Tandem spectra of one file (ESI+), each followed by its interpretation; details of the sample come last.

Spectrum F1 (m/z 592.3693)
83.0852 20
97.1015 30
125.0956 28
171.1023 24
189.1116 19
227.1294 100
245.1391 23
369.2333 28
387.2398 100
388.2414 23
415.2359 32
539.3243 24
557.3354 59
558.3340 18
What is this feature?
Ion C29H54NO11+, likely [M+NH4]+ of C29H50O11; structure open. It comes off at 4.4 min.
Peaks:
83.0852 C6H11+
97.1015 C7H13+
125.0956 C8H13O+
171.1023 C9H15O3+
189.1116 C9H17O4+
227.1294 C12H19O4+
245.1391 C12H21O5+
387.2398 C20H35O7+
415.2359 C21H35O8+ (C8H19NO3 lost)
539.3243 C29H47O9+ (2 H2O + NH3 lost)
557.3354 C29H49O10+ (H2O + NH3 lost)

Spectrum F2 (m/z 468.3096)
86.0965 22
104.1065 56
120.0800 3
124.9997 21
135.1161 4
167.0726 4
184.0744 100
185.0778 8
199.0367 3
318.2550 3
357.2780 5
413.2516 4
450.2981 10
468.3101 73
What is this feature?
Fragments are those of a lysophosphatidylcholine. Mass fits LPC 14:0, C22H46NO7P, as [M+H]+. Branching and the place of the chain on the backbone are not determined. It comes off at 4.6 min.
Peaks:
86.0965 C5H12N+
104.1065 C5H14NO+
124.9997 C2H6O4P+
184.0744 C5H15NO4P+
450.2981 C22H45NO6P+ (H2O lost)
468.3101 C22H47NO7P+ (precursor)

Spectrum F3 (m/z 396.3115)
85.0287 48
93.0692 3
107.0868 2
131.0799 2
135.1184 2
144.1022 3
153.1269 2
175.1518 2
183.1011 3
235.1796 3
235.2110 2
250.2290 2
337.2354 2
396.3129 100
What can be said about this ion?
acylcarnitine; CAR 16:2; C23H41NO4; [M+H]+. The chain is known only by its carbons and double bonds. It comes off at 4.6 min.
Peaks:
85.0287 C4H5O2+
93.0692 C7H9+
107.0868 C8H11+
144.1022 C7H14NO2+
153.1269 C10H17O+
183.1011 C10H15O3+
396.3129 C23H42NO4+ (precursor)

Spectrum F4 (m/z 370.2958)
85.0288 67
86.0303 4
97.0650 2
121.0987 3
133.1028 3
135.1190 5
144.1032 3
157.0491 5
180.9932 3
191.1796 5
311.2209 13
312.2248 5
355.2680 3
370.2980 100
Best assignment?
acylcarnitine; CAR 14:1; C21H39NO4; [M+H]+. It comes off at 4.4 min.
Peaks:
85.0288 C4H5O2+
157.0491 C7H9O4+
191.1796 C14H23+ (C7H17NO4 lost)
311.2209 C18H31O4+ (C3H9N lost)
370.2980 C21H40NO4+ (precursor)

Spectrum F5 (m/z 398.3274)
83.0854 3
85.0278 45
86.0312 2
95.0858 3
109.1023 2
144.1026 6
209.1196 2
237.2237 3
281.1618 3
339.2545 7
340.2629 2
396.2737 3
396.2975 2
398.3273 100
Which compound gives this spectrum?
CAR 16:1, C23H43NO4, [M+H]+; acylcarnitine by its class-specific fragments. It comes off at 5.0 min.
Peaks:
83.0854 C6H11+
85.0278 C4H5O2+
95.0858 C7H11+
109.1023 C8H13+
144.1026 C7H14NO2+
339.2545 C20H35O4+ (C3H9N lost)
398.3273 C23H44NO4+ (precursor)

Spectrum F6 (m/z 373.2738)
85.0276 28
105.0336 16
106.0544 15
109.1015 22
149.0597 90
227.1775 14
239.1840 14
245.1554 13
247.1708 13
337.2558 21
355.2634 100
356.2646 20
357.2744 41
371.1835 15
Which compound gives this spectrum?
Composition C24H37O3+; not identified further. It comes off at 4.9 min.
Chance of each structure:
cholic acid, CC(CCC(=O)O)C1CCC2C3C(O)CC4CC(O)CCC4(C)C3CC(O)C12C as [M+H-2H2O]+ (0.11)
3beta,7beta-Dihydroxychol-5-en-24-oic Acid, CC(CCC(=O)O)C1CCC2C3C(O)C=C4CC(O)CCC4(C)C3CCC12C as [M+H-H2O]+ (0.05)
3beta,6beta-Dihydroxychol-4-en-24-oic Acid, CC(CCC(=O)O)C1CCC2C3CC(O)C4=CC(O)CCC4(C)C3CCC12C as [M+H-H2O]+ (0.05)
something else (0.79)
Peaks:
105.0336 C7H5O+
109.1015 C8H13+
149.0597 C9H9O2+
245.1554 C16H21O2+ (C8H16O lost)
247.1708 C16H23O2+ (C8H14O lost)
337.2558 C24H33O+ (2 H2O lost)
355.2634 C24H35O2+ (H2O lost)

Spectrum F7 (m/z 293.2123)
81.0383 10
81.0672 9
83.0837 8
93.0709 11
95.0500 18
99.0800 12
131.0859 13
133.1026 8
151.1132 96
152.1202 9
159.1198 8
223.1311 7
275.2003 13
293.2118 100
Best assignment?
Composition C18H29O3+; not identified further. It comes off at 4.9 min.
Peaks:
93.0709 C7H9+
95.0500 C6H7O+ (C12H22O2 lost)
99.0800 C6H11O+ (C12H18O2 lost)
131.0859 C10H11+ (C8H18O3 lost)
133.1026 C10H13+ (C8H16O3 lost)
151.1132 C10H15O+ (C8H14O2 lost)
275.2003 C18H27O2+ (H2O lost)
293.2118 C18H29O3+ (precursor)

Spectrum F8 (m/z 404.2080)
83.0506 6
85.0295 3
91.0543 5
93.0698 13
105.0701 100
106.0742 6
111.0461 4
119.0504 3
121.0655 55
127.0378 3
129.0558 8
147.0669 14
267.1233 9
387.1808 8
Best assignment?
Ion C22H30NO6+, likely [M+NH4]+ of C22H26O6; structure open. It comes off at 4.0 min.
Chance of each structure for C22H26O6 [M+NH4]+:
Cc1ccc(C2OC3COC(c4ccc(C)cc4)OC3C(C(O)CO)O2)cc1 (0.47)
Cc1ccc(C2OCC(C(O)C(O)C3COC(c4ccc(C)cc4)O3)O2)cc1 (0.09)
Cc1ccccc1C1OC2COC(c3ccccc3C)OC2C(C(O)CO)O1 (0.04)
Cc1ccc(C2OCC(C3OC(c4ccc(C)cc4)OC3C(O)CO)O2)cc1 (0.03)
something else (0.37)
Peaks:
91.0543 C7H7+
93.0698 C7H9+
105.0701 C8H9+
121.0655 C8H9O+
129.0558 C6H9O3+
267.1233 C14H19O5+ (C8H11NO lost)
387.1808 C22H27O6+ (NH3 lost)

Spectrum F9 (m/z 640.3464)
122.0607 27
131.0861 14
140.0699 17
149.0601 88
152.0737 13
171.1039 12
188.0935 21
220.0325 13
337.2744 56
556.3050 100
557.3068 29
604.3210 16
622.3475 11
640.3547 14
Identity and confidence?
Ion C29H55NO12P+, likely [M+H]+ of C29H54NO12P; structure open. It comes off at 4.8 min.
Chance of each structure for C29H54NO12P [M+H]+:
CCCCCC=CCC=CCCCCCCCC(=O)OCC(O)COP(=O)(O)OCCNCC1(O)OCC(O)C(O)C1O (0.12)
CCCCCC=CCC=CCCCCCCCC(=O)OC(CO)COP(=O)(O)OCCNCC1(O)OCC(O)C(O)C1O (0.12)
something else (0.76)
Peaks:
122.0607 C7H8NO+
131.0861 C10H11+
149.0601 C9H9O2+
171.1039 C12H13N+•
188.0935 C8H14NO4+
337.2744 C21H37O3+
556.3050 C28H47NO8P+ (CH8O4 lost)
640.3547 C29H55NO12P+ (precursor)

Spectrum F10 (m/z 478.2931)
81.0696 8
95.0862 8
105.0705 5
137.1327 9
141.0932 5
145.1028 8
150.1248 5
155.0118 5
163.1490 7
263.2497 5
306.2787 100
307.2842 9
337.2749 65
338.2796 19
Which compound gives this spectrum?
LPE 18:2, C23H44NO7P, [M+H]+; lysophosphatidylethanolamine by its class-specific fragments. It comes off at 4.9 min.
Peaks:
81.0696 C6H9+
95.0862 C7H11+
105.0705 C8H9+
137.1327 C10H17+
155.0118 C3H8O5P+
163.1490 C12H19+
306.2787 C20H36NO+ (C3H9O6P lost)
337.2749 C21H37O3+ (C2H8NO4P lost)

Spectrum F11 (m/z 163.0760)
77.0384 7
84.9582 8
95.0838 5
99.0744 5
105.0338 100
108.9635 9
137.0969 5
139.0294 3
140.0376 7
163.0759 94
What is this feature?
Ion C10H11O2+, likely [M+H]+ of C10H10O2; structure open. It comes off at 4.1 min.
Chance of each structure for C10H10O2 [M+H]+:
[6-(2-methoxyethenyl)cyclohexa-2,4-dien-1-ylidene]methanone, COC=CC1C=CC=CC1=C=O (0.27)
Benzoylacetone, CC(=O)CC(=O)c1ccccc1 (0.16)
1-(7-methoxycyclohepta-1,3,4,6-tetraen-1-yl)ethanone, COC1=CC=C=CC=C1C(C)=O (0.15)
Allyl benzoate, C=CCOC(=O)c1ccccc1 (0.06)
something else (0.36)
Peaks:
77.0384 C6H5+ (C4H6O2 lost)
105.0338 C7H5O+ (C3H6O lost)
163.0759 C10H11O2+ (precursor)

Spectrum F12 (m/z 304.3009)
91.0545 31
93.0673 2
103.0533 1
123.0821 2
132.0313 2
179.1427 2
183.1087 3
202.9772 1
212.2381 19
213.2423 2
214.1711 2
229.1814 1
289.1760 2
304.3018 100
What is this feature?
Composition C21H38N+; not identified further. It comes off at 4.9 min.
Peaks:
91.0545 C7H7+
212.2381 C14H30N+ (C7H8 lost)
304.3018 C21H38N+ (precursor)

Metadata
Species: Homo sapiens
MS platform: maXis
Preparation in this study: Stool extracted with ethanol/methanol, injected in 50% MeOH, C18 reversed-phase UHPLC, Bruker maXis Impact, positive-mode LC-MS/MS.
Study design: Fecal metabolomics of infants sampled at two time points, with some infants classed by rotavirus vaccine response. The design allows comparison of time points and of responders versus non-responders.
Material: stool
Clinical group: rotavirus vaccine responder
Recent antibiotic use: Never
Extract: ethanol extraction
Project: CMI - UVA Fecal Metabolomics 10.11.2018
